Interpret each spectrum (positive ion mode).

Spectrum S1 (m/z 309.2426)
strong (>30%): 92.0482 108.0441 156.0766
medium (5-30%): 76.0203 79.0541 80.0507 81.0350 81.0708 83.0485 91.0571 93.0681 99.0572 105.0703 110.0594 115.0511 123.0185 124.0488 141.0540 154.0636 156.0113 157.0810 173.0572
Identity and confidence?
Composition C19H33O3+; not identified further. (p = 0.94). RT = 3.2 min.
Peak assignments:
  79.0541 C6H7+
  81.0350 C5H5O+
  81.0708 C6H9+
  83.0485 C5H7O+
  105.0703 C8H9+
  141.0540 C7H9O3+

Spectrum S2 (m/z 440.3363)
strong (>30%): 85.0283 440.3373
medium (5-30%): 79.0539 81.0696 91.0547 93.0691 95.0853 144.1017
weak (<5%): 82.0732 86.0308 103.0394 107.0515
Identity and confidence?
Fragments are those of a acylcarnitine. Mass fits CAR 18:2;O, C25H45NO5, as [M+H]+. The places of the oxygens and of any double bond are not determined. RT = 3.2 min.
Peak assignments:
  79.0539 C6H7+
  81.0696 C6H9+
  85.0283 C4H5O2+
  91.0547 C7H7+
  93.0691 C7H9+
  95.0853 C7H11+
  103.0394 C4H7O3+
  144.1017 C7H14NO2+
  440.3373 precursor

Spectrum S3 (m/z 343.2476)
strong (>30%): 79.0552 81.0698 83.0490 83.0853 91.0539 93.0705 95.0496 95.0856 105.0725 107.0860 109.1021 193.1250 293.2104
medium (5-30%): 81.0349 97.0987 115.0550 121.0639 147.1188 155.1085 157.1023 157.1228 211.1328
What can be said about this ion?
Likely formula C19H34O5 ([M+H]+, ion C19H35O5+). (p = 0.82). RT = 3.3 min.
Peak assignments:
  79.0552 C6H7+
  81.0349 C5H5O+
  81.0698 C6H9+
  83.0490 C5H7O+
  83.0853 C6H11+
  91.0539 C7H7+
  93.0705 C7H9+
  95.0496 C6H7O+
  95.0856 C7H11+
  107.0860 C8H11+
  109.1021 C8H13+
  115.0550 C9H7+
  121.0639 C8H9O+
  157.1023 C12H13+
  157.1228 C9H17O2+
  211.1328 C12H19O3+
  293.2104 C18H29O3+ (loss of CH6O2)

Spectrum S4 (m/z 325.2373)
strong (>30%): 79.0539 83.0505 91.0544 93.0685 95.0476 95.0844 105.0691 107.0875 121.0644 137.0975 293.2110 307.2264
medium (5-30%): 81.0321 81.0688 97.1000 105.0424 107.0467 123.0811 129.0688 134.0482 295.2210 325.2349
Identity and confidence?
Composition C19H33O4+; not identified further. (p = 1.00). RT = 3.3 min.
Peak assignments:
  79.0539 C6H7+
  81.0321 C5H5O+
  81.0688 C6H9+
  83.0505 C5H7O+
  91.0544 C7H7+
  93.0685 C7H9+
  95.0476 C6H7O+
  95.0844 C7H11+
  97.1000 C7H13+
  105.0691 C8H9+
  121.0644 C8H9O+
  123.0811 C8H11O+
  129.0688 C10H9+
  137.0975 C9H13O+
  293.2110 C18H29O3+ (loss of CH4O)
  307.2264 C19H31O3+ (loss of H2O)
  325.2349 precursor

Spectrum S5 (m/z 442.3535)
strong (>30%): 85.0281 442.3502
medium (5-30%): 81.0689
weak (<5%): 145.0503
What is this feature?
Composition C25H48NO5+; not identified further. (p = 0.99). RT = 3.3 min.
Peak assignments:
  81.0689 C6H9+
  85.0281 C4H5O2+
  145.0503 C6H9O4+
  442.3502 precursor

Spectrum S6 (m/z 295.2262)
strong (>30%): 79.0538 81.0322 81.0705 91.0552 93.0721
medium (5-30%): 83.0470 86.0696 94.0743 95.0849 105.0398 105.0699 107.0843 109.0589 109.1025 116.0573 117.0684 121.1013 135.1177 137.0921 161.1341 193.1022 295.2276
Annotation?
Composition C18H31O3+; not identified further. (p = 0.95). RT = 3.3 min.
Peak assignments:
  79.0538 C6H7+
  81.0322 C5H5O+
  81.0705 C6H9+
  91.0552 C7H7+
  95.0849 C7H11+
  105.0699 C8H9+
  107.0843 C8H11+
  109.1025 C8H13+
  117.0684 C9H9+
  121.1013 C9H13+
  135.1177 C10H15+
  161.1341 C12H17+
  295.2276 precursor

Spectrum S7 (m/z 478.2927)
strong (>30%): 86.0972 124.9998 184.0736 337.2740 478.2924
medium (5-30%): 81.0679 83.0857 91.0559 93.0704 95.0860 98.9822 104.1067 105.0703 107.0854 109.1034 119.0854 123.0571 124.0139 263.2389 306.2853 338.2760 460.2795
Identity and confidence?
Composition C23H45NO7P+; not identified further. (p = 1.00). RT = 3.4 min.
Peak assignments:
  83.0857 C6H11+
  86.0972 C5H12N+
  91.0559 C7H7+
  93.0704 C7H9+
  95.0860 C7H11+
  104.1067 C5H14NO+
  105.0703 C8H9+
  107.0854 C8H11+
  119.0854 C9H11+
  124.9998 C2H6O4P+
  184.0736 C5H15NO4P+
  263.2389 C18H31O+
  337.2740 C21H37O3+
  460.2795 C23H43NO6P+ (loss of H2O)
  478.2924 precursor

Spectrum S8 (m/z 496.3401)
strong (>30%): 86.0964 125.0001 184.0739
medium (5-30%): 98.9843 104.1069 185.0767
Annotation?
Level 3: LPC 16:0 | C24H50NO7P | [M+H]+. RT = 3.4 min.
Peak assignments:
  86.0964 C5H12N+
  98.9843 H4O4P+
  104.1069 C5H14NO+
  125.0001 C2H6O4P+

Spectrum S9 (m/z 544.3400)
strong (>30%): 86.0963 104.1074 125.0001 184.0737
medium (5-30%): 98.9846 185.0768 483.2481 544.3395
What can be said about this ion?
Level 3: LPC 20:4 | C28H50NO7P | [M+H]+. RT = 3.4 min.
Peak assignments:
  86.0963 C5H12N+
  98.9846 H4O4P+
  104.1074 C5H14NO+
  125.0001 C2H6O4P+
  184.0737 C5H15NO4P+
  544.3395 precursor

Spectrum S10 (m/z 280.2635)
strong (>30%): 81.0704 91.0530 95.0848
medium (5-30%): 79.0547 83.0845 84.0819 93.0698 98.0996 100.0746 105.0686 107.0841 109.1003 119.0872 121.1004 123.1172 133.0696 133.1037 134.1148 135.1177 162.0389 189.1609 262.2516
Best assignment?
Composition C18H34NO+; not identified further. (p = 0.99). RT = 3.5 min.
Peak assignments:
  79.0547 C6H7+
  81.0704 C6H9+
  83.0845 C6H11+
  84.0819 C5H10N+
  91.0530 C7H7+
  93.0698 C7H9+
  95.0848 C7H11+
  100.0746 C5H10NO+
  105.0686 C8H9+
  107.0841 C8H11+
  109.1003 C8H13+
  119.0872 C9H11+
  121.1004 C9H13+
  123.1172 C9H15+
  135.1177 C10H15+
  262.2516 C18H32N+ (loss of H2O)

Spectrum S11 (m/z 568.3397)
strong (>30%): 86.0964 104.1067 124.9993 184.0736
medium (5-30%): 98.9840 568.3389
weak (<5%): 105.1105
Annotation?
[M+H]+ of LPC 22:6, C30H50NO7P (rule-based lipid annotation). Double-bond position and branching are not determined. RT = 3.5 min.
Peak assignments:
  86.0964 C5H12N+
  98.9840 H4O4P+
  104.1067 C5H14NO+
  124.9993 C2H6O4P+
  184.0736 C5H15NO4P+
  568.3389 precursor

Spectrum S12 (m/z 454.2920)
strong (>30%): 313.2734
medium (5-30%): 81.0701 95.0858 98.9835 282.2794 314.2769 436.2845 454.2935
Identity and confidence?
Fragments are those of a lysophosphatidylethanolamine. Mass fits LPE 16:0, C21H44NO7P, as [M+H]+. RT = 3.5 min.
Peak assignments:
  81.0701 C6H9+
  95.0858 C7H11+
  98.9835 H4O4P+
  282.2794 C18H36NO+
  313.2734 C19H37O3+
  436.2845 C21H43NO6P+ (loss of H2O)
  454.2935 precursor

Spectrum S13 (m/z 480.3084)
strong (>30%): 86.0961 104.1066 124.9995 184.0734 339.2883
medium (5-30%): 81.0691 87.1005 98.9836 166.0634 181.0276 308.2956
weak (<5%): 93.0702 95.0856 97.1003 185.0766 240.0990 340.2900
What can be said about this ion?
Composition C23H47NO7P+; not identified further. Likely class: Glycerophospholipids. (p = 1.00). RT = 3.6 min.
Peak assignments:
  81.0691 C6H9+
  86.0961 C5H12N+
  93.0702 C7H9+
  95.0856 C7H11+
  97.1003 C7H13+
  98.9836 H4O4P+
  104.1066 C5H14NO+
  124.9995 C2H6O4P+
  166.0634 C5H13NO3P+
  184.0734 C5H15NO4P+
  240.0990 C8H19NO5P+
  308.2956 C20H38NO+
  339.2883 C21H39O3+

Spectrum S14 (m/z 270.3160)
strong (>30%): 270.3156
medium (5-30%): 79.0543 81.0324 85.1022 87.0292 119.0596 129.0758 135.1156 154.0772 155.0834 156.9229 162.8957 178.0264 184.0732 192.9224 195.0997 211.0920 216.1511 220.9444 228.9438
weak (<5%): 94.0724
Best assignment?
Not annotated. RT = 3.6 min

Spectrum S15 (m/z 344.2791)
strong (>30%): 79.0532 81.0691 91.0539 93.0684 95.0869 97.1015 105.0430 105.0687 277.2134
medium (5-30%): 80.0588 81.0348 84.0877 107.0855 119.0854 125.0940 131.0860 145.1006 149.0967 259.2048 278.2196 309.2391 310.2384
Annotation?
Composition C19H38NO4+; not identified further. (p = 0.92). RT = 3.7 min.
Peak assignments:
  79.0532 C6H7+
  81.0348 C5H5O+
  81.0691 C6H9+
  91.0539 C7H7+
  93.0684 C7H9+
  95.0869 C7H11+
  97.1015 C7H13+
  105.0687 C8H9+
  107.0855 C8H11+
  119.0854 C9H11+
  131.0860 C10H11+
  145.1006 C11H13+
  149.0967 C10H13O+
  259.2048 C18H27O+ (loss of CH11NO3)
  310.2384 C18H32NO3+ (loss of CH6O)

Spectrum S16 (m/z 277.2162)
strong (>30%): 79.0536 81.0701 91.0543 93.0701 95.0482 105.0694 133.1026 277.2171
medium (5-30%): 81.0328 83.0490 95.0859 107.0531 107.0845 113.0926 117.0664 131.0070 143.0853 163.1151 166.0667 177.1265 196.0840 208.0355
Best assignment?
Composition C18H29O2+; not identified further. (p = 1.00). RT = 3.7 min.
Peak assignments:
  79.0536 C6H7+
  81.0328 C5H5O+
  81.0701 C6H9+
  83.0490 C5H7O+
  91.0543 C7H7+
  93.0701 C7H9+
  95.0482 C6H7O+
  95.0859 C7H11+
  105.0694 C8H9+
  107.0845 C8H11+
  133.1026 C10H13+
  143.0853 C11H11+
  177.1265 C12H17O+
  277.2171 precursor

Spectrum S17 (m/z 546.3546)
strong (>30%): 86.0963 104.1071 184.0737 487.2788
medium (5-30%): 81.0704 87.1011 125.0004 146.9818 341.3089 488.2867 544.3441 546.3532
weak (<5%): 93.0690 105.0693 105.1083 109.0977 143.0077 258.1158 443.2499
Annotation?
[M+Na]+ of C26H54NO7P. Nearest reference: LPC 18:0; the fit is partial. Branching and the place of the chain on the backbone are not determined. RT = 3.7 min.
Peak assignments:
  86.0963 C5H12N+
  104.1071 C5H14NO+
  146.9818 C2H5NaO4P+
  487.2788 C23H45NaO7P+ (loss of C3H9N)
  546.3532 precursor

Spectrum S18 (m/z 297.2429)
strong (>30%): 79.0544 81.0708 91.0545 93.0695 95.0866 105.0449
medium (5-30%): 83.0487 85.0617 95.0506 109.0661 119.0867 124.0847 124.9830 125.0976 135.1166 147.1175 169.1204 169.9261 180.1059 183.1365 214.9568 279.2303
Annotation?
Composition C18H33O3+; not identified further. (p = 1.00). RT = 3.8 min.
Peak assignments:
  79.0544 C6H7+
  81.0708 C6H9+
  83.0487 C5H7O+
  91.0545 C7H7+
  93.0695 C7H9+
  95.0506 C6H7O+
  95.0866 C7H11+
  109.0661 C7H9O+
  119.0867 C9H11+
  125.0976 C8H13O+
  135.1166 C10H15+
  147.1175 C11H15+
  183.1365 C11H19O2+
  279.2303 C18H31O2+ (loss of H2O)

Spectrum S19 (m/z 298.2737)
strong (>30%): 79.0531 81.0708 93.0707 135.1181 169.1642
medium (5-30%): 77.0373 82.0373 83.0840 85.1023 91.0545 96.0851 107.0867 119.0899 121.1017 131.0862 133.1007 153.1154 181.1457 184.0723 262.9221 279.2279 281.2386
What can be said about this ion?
Composition C18H36NO2+; not identified further. (p = 0.94). RT = 3.8 min.
Peak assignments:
  77.0373 C6H5+
  79.0531 C6H7+
  81.0708 C6H9+
  83.0840 C6H11+
  85.1023 C6H13+
  91.0545 C7H7+
  93.0707 C7H9+
  107.0867 C8H11+
  121.1017 C9H13+
  131.0862 C10H11+
  133.1007 C10H13+
  135.1181 C10H15+

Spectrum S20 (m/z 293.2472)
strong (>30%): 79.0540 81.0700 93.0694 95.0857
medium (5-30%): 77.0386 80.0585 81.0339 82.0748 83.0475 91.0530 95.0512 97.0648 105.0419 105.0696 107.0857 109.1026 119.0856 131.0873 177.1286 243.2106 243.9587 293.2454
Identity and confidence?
Composition C19H33O2+; not identified further. (p = 0.99). RT = 4.0 min.
Peak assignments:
  77.0386 C6H5+
  79.0540 C6H7+
  81.0339 C5H5O+
  81.0700 C6H9+
  91.0530 C7H7+
  93.0694 C7H9+
  95.0857 C7H11+
  97.0648 C6H9O+
  105.0696 C8H9+
  107.0857 C8H11+
  109.1026 C8H13+
  119.0856 C9H11+
  177.1286 C12H17O+
  243.2106 C18H27+ (loss of CH6O2)
  293.2454 precursor

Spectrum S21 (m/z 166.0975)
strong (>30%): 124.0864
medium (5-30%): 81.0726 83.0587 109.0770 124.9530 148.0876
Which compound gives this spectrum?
Likely formula C8H11N3O ([M+H]+, ion C8H12N3O+). (p = 0.92). RT = 4.0 min.
Peak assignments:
  109.0770 C6H9N2+ (loss of C2H3NO)
  124.0864 C6H10N3+ (loss of C2H2O)
  148.0876 C8H10N3+ (loss of H2O)
Candidates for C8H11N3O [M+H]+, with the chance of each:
  N-(4,6-dimethylpyrimidin-2-yl)acetamide, CC(=O)Nc1nc(C)cc(C)n1, p=0.06
  1-(4,6-dimethyl-1,3,5-triazin-2-yl)propan-2-one, CC(=O)Cc1nc(C)nc(C)n1, p=0.05
  CC(=O)Nc1cnc(C)nc1C (in silico), p=0.03
  N-(2,5-dimethylpyrimidin-4-yl)acetamide, CC(=O)Nc1nc(C)ncc1C (in silico), p=0.03
  something else, p=0.83

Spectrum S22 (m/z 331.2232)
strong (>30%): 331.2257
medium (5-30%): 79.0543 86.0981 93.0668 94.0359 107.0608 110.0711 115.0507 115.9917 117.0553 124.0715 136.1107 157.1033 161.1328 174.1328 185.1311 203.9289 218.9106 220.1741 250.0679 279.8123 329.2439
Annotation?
No annotation. RT = 4.0 min

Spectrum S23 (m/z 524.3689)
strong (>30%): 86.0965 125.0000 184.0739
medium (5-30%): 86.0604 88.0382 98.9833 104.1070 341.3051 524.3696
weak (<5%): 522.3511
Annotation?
Lipid: LPC 18:0 (C26H54NO7P, [M+H]+). Branching and the place of the chain on the backbone are not determined. RT = 4.1 min.
Peak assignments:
  86.0604 C4H8NO+
  86.0965 C5H12N+
  88.0382 C3H6NO2+
  98.9833 H4O4P+
  104.1070 C5H14NO+
  125.0000 C2H6O4P+
  341.3051 C21H41O3+
  524.3696 precursor

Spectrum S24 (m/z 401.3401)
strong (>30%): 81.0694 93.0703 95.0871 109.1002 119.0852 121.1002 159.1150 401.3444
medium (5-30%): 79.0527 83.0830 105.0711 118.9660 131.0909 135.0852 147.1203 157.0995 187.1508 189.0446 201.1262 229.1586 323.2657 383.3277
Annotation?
Composition C27H45O2+; not identified further. Likely class: Steroids and steroid derivatives. (p = 0.98). RT = 4.4 min.
Peak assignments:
  79.0527 C6H7+
  81.0694 C6H9+
  93.0703 C7H9+
  95.0871 C7H11+
  105.0711 C8H9+
  109.1002 C8H13+
  119.0852 C9H11+
  121.1002 C9H13+
  201.1262 C14H17O+
  229.1586 C16H21O+
  383.3277 C27H43O+ (loss of H2O)
  401.3444 precursor
Candidates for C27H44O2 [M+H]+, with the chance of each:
  alfacalcidol, C=C1C(=CC=C2CCCC3(C)C2CCC3C(C)CCCC(C)C)CC(O)CC1O, p=0.25
  7-Oxocholesterol, CC(C)CCCC(C)C1CCC2C3C(=O)C=C4CC(O)CCC4(C)C3CCC12C, p=0.05
  CC(C)CCCC(C)C1C2OC2C2C3CC=C4CC(O)CCC4(C)C3CCC12C, p=0.04
  something else, p=0.66

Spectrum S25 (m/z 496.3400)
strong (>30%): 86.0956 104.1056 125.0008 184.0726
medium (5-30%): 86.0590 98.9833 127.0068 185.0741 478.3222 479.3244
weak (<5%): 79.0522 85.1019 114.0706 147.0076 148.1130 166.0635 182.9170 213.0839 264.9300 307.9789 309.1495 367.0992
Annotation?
Level 3: LPC 16:0 | C24H50NO7P | [M+H]+. RT = 4.5 min.
Peak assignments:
  85.1019 C6H13+
  86.0590 C4H8NO+
  86.0956 C5H12N+
  98.9833 H4O4P+
  104.1056 C5H14NO+
  125.0008 C2H6O4P+
  148.1130 C10H14N+
  184.0726 C5H15NO4P+

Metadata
Organism: Mus musculus
Mass spectrometer: maXis
Preparation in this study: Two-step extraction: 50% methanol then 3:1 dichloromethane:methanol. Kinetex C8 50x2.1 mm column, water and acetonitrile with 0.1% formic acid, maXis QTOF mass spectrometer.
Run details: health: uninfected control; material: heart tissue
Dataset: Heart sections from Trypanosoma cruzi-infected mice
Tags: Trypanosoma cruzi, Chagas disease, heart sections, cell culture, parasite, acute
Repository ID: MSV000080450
